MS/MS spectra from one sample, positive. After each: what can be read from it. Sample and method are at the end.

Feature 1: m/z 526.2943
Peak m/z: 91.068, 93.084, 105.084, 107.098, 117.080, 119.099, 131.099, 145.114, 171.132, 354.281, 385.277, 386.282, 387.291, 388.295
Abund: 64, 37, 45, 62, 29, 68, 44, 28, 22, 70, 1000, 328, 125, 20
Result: Level 3: LPE 22:6 | C27H44NO7P | [M+H]+. Double-bond position and branching are not determined. RT 3.1 min.
Peaks:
- 385.277 C25H37O3+
- 387.291 C25H39O3+

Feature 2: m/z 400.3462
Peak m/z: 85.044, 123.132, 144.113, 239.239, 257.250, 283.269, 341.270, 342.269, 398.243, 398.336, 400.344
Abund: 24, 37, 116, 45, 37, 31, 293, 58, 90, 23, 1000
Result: Ion formula C23H46NO4+; adduct and structure open. RT 5.0 min.
Peaks:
- 239.239 C16H31O+
- 257.250 C16H33O2+
- 341.270 C20H37O4+ (C3H9N lost)

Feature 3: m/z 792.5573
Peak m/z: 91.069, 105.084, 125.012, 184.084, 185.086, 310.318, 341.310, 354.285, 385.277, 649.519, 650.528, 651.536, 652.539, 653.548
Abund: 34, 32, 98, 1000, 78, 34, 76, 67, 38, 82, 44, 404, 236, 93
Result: [M+H]+ of PE 40:6, C45H78NO8P (rule-based lipid annotation). Only the total of carbons and double bonds is known. RT 6.7 min.
Peaks:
- 650.528 C39H73NO4P+
- 651.536 C43H71O4+
- 652.539 C39H75NO4P+

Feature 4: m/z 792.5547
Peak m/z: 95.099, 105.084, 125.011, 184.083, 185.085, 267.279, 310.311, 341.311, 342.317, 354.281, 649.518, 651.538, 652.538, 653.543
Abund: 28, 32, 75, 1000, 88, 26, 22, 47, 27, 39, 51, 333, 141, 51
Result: phosphatidylethanolamine; PE 40:6; C45H78NO8P; [M+H]+. Sum composition; the individual chains are not resolved. RT 7.9 min.
Peaks:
- 651.538 C43H71O4+

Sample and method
Source: Mus musculus
Mass spectrometer: micrOTOF-Q II
Preparation in this study: Heart tissue extracted into aqueous and organic phases; analysed by LC-MS on a micrOTOF-Q II.
Sample: material: heart tissue; treatment: infected with Trypanosoma cruzi; strain: C3H/HeJ; extract: organic
Title: Determinants of Chagas disease progression
Keywords: Chagas disease, Trypanosoma cruzi, heart, cardiac, GNPS, mouse
